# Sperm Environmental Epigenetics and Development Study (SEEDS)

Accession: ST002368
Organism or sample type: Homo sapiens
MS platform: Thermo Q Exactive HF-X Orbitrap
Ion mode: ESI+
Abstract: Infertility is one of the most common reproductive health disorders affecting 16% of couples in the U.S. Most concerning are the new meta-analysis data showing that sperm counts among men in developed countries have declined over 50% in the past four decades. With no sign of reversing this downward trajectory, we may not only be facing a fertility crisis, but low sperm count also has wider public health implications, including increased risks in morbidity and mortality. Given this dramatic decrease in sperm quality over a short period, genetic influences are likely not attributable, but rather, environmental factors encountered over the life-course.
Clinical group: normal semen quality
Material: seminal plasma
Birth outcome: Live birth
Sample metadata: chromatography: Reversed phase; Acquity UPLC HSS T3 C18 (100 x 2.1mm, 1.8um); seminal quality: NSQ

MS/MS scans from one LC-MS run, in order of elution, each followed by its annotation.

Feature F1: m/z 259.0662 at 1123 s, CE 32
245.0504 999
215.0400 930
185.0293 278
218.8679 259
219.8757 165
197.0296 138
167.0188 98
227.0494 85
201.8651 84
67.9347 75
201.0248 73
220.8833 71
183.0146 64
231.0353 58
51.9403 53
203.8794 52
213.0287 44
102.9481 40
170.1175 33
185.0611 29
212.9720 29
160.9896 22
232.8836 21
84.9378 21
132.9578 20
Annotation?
Unassigned.

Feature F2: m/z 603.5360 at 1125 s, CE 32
603.5359 999 C39H71O4+ precursor
95.0857 409 C7H11+
69.0700 343 C5H9+
81.0700 328 C6H9+
83.0856 303 C6H11+
67.0549 262 C5H7+
121.1014 241 C9H13+
109.1014 236 C8H13+
97.1014 231 C7H13+
265.2529 217 C18H33O+
135.1169 212 C10H15+
55.0546 172 C4H7+
93.0702 131 C7H9+
107.0858 104 C8H11+
111.1171 102 C8H15+
149.1328 98 C11H17+
57.0702 92 C4H9+
123.1168 91 C9H15+
79.0545 85 C6H7+
247.2421 70 C18H31+
71.0857 55 C5H11+
137.1332 39 C10H17+
163.1485 39 C12H19+
165.1638 37 C12H21+
85.1010 37 C6H13+
151.1485 33 C11H19+
153.1271 32 C10H17O+
111.0808 24 C7H11O+
85.0652 20 C5H9O+
97.0650 18 C6H9O+
177.1664 18
125.1326 18 C9H17+
71.0491 15
99.0805 12
191.1812 11
113.0961 11
What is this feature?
C39H71O4+; most likely C39H72O5 as [M+H-H2O]+. No structure assigned.

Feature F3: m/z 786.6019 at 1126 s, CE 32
184.0736 999 C5H15NO4P+
86.0965 99 C5H12N+
125.0001 66 C2H6O4P+
Identity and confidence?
Composition C44H85NO8P+; not identified further. Class: Glycerophospholipids.

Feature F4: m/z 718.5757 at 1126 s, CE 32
184.0735 999 C5H15NO4P+
86.0965 86 C5H12N+
125.0001 61 C2H6O4P+
718.5709 22 C40H81NO7P+ precursor
Which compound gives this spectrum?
[M+H]+ of PC O-32:1, C40H80NO7P (rule-based lipid annotation). Only the total of carbons and double bonds is known.

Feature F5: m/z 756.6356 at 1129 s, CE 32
264.2685 999 C18H34N+
576.5741 87 C38H74NO2+
282.2794 87 C18H36NO+
252.2683 85 C17H34N+
558.5579 46
82.0653 32
738.6202 29
146.9827 24
What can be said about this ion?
Level 3: HexCer 18:1;O2/20:0 | C44H85NO8 | [M+H]+.

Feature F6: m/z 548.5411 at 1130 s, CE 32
264.2686 999 C18H34N+
282.2793 119 C18H36NO+
252.2687 96 C17H34N+
548.5412 75 C36H70NO2+ precursor
82.0652 41 C5H8N+
530.5314 25
284.2940 22
What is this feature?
Fragments are those of a ceramide. Mass fits Cer 18:1;O2/18:0, C36H71NO3, as [M+H-H2O]+. Double-bond positions are not determined.

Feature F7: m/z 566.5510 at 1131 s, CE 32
264.2684 999 C18H34N+
282.2791 114 C18H36NO+
252.2686 96 C17H34N+
548.5458 88
82.0646 41 C5H8N+
530.5286 26
Annotation?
ceramide; Cer 18:1;O2/18:0; C36H71NO3; [M+H]+.

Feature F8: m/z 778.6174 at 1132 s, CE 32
778.6171 999 C44H85NNaO8+ precursor
203.0529 10 C6H12NaO6+
598.5557 9 C38H73NNaO2+
616.5652 6 C38H75NNaO3+
Identity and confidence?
[M+Na]+ of HexCer 38:1;O2, C44H85NO8. Another ion of the same compound would help confirm this.

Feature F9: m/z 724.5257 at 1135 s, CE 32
164.0084 999 C2H8NNaO4P+
120.9662 824
681.4832 480 C37H71NaO7P+
724.5259 426 C39H76NNaO7P+ precursor
279.2681 236 C19H35O+
95.0856 181 C7H11+
81.0700 162 C6H9+
441.2386 155 C21H39NaO6P+
69.0700 141 C5H9+
561.5240 130
121.1013 126 C9H13+
145.9983 120 C2H6NNaO3P+
83.0857 119 C6H11+
97.0648 115 C6H9O+
67.0544 113 C5H7+
93.0699 104 C7H9+
135.1169 103 C10H15+
109.1013 101 C8H13+
583.5043 98 C37H68NaO3+
69.0337 95 C4H5O+
97.1013 90 C7H13+
107.0855 82 C8H11+
79.0544 74 C6H7+
176.9928 63 C3H7NaO5P+
55.0545 61 C4H7+
386.2418 58
57.0701 54 C4H9+
71.0856 41 C5H11+
123.1168 41 C9H15+
111.1174 41 C8H15+
149.1322 39
417.2327 34
85.1013 32
83.0494 26
265.2534 24
164.0321 20
Annotation?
C39H76NNaO7P+; most likely C39H76NO7P as [M+Na]+. No structure assigned. Class: Glycerophospholipids.

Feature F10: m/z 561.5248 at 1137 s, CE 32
279.2682 999 C19H35O+
95.0856 674 C7H11+
81.0700 582 C6H9+
121.1013 531 C9H13+
69.0700 473 C5H9+
83.0855 440 C6H11+
135.1168 439 C10H15+
67.0544 426 C5H7+
69.0337 410 C4H5O+
93.0701 394 C7H9+
97.0648 391 C6H9O+
97.1012 355 C7H13+
109.1012 352 C8H13+
79.0542 304 C6H7+
107.0857 269 C8H11+
55.0545 264 C4H7+
57.0702 225 C4H9+
561.5256 200 C37H69O3+ precursor
149.1327 161 C11H17+
71.0855 153 C5H11+
111.1170 151 C8H15+
123.1169 142 C9H15+
85.1014 98 C6H13+
265.2528 78 C18H33O+
83.0492 75 C5H7O+
261.2567 74
71.0492 59 C4H7O+
91.0543 56 C7H7+
111.0805 50 C7H11O+
137.1326 49 C10H17+
163.1484 43 C12H19+
247.2407 42
57.0337 40 C3H5O+
151.1484 39
543.5095 35
219.2103 33
Best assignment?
Tentative composition C37H69O3+.

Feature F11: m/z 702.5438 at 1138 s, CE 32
339.2892 999 C21H39O3+
364.2610 248 C18H39NO4P+
266.2847 93 C18H36N+
69.0699 84 C5H9+
95.0856 83 C7H11+
83.0856 77 C6H11+
81.0699 63 C6H9+
121.1013 61 C9H13+
135.1171 52 C10H15+
97.1013 50 C7H13+
109.1013 48 C8H13+
67.0544 44 C5H7+
55.0545 38
93.0699 34
57.0702 32
107.0858 29
265.2534 26
111.1171 25
149.1329 24
279.2679 24
79.0544 23
313.2717 22
57.0337 21
What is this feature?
Composition C39H77NO7P+; not identified further.

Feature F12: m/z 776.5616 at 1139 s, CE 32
385.2738 999 C25H37O3+
392.2921 314 C20H43NO4P+
184.0735 194 C5H15NO4P+
93.0700 146 C7H9+
91.0542 142 C7H7+
67.0544 137 C5H7+
79.0543 131 C6H7+
294.3156 129 C20H40N+
81.0700 109 C6H9+
105.0698 97 C8H9+
95.0855 95 C7H11+
131.0856 87 C10H11+
119.0854 86 C9H11+
107.0854 76 C8H11+
133.1011 64 C10H13+
117.0698 63 C9H9+
121.1015 60 C9H13+
145.1017 53 C11H13+
307.3004 39
129.0702 38
69.0700 38
109.1015 35
185.0761 31
143.0858 29
159.1169 28
83.0852 26
135.1172 25
147.1168 25
55.0543 24
97.0647 23
57.0340 22
157.1028 21
Which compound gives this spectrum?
Composition C45H79NO7P+; not identified further.

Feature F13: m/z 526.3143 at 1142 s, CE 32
341.3052 999 C21H41O3+
88.0394 381
155.0108 234 C3H8O5P+
106.0502 227 C3H8NO3+
421.2673 139
98.9842 102 H4O4P+
354.2971 89
57.0704 82
71.0857 78
95.0858 62 C7H11+
173.0223 61
385.2755 57
60.0447 49
85.1012 45
109.1014 35 C8H13+
267.2678 32 C18H35O+
81.0705 31
123.1169 27 C9H15+
97.1019 25 C7H13+
83.0853 24
302.7704 23
67.0549 22
Annotation?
Tentative: LPS 18:0 (C24H48NO9P, [M+H]+). Branching and the place of the chain on the backbone are not determined.

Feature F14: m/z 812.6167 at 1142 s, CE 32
184.0735 999 C5H15NO4P+
86.0965 98 C5H12N+
125.0000 68 C2H6O4P+
What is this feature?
[M+H]+ of PC 38:3, C46H86NO8P.

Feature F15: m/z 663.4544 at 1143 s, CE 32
495.2664 999 C30H40O4P+
551.3295 552 C34H48O4P+
439.2036 484 C26H32O4P+
383.1409 438 C22H24O4P+
327.0781 412 C18H16O4P+
607.3923 376 C38H56O4P+
57.0702 115 C4H9+
663.4549 95 C42H64O4P+ precursor
251.0469 34
55.0253 24
Best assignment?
Composition C42H64O4P+; not identified further.

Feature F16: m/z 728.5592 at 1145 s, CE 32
339.2891 999 C21H39O3+
390.2768 243 C20H41NO4P+
95.0856 99 C7H11+
69.0700 86 C5H9+
83.0856 79 C6H11+
292.3005 77 C20H38N+
81.0700 69 C6H9+
97.1013 59 C7H13+
67.0544 56 C5H7+
121.1013 56 C9H13+
109.1014 55 C8H13+
135.1167 48 C10H15+
93.0700 38
55.0545 37
107.0855 36
57.0701 32
265.2524 30
149.1332 26
79.0543 25
57.0337 24
111.1163 23
97.0648 22
What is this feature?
Composition C41H79NO7P+; not identified further.

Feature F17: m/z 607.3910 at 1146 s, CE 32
495.2663 999 C30H40O4P+
327.0784 522 C18H16O4P+
439.2033 505 C26H32O4P+
551.3296 469 C34H48O4P+
383.1411 357 C22H24O4P+
607.3940 130 C38H56O4P+ precursor
57.0702 122 C4H9+
55.0260 32
251.0492 28
327.1679 23
Which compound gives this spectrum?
C38H56O4P+; most likely C38H55O4P as [M+H]+. No structure assigned. Class: Organic phosphoric acids and derivatives.
Structure candidates for C38H55O4P [M+H]+, most likely first: CC(C)(C)c1ccc(OP(=O)(Oc2ccc(C(C)(C)C)cc2C(C)(C)C)Oc2ccc(C(C)(C)C)cc2C(C)(C)C)cc1 (in silico), p=0.15; (2-tert-butylphenyl) bis(2,4-ditert-butylphenyl) phosphate, CC(C)(C)c1ccc(OP(=O)(Oc2ccccc2C(C)(C)C)Oc2ccc(C(C)(C)C)cc2C(C)(C)C)c(C(C)(C)C)c1, p=0.14; not listed, p=0.71

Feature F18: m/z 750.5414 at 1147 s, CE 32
164.0084 999 C2H8NNaO4P+
120.9662 793
707.5007 354 C39H73NaO7P+
750.5378 338 C41H78NNaO7P+ precursor
95.0858 203 C7H11+
81.0698 169 C6H9+
609.5254 129
67.0543 125 C5H7+
441.2379 125 C21H39NaO6P+
109.1012 123 C8H13+
145.9975 119 C2H6NNaO3P+
69.0700 119 C5H9+
121.1013 113 C9H13+
83.0859 108 C6H11+
587.5397 99
93.0701 90 C7H9+
107.0855 83 C8H11+
69.0337 80 C4H5O+
305.2828 71 C19H38NaO+
55.0547 71 C4H7+
79.0543 71 C6H7+
97.0648 67 C6H9O+
97.1011 64 C7H13+
135.1168 63 C10H15+
176.9918 55 C3H7NaO5P+
81.0338 49 C5H5O+
91.0544 47 C7H7+
412.2560 46
133.1019 46 C10H13+
123.1165 42 C9H15+
105.0698 40
88.0758 36
119.0857 34
57.0703 32
339.2866 26
161.1320 24
Which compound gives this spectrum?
C41H78NNaO7P+; most likely C41H78NO7P as [M+Na]+. No structure assigned.
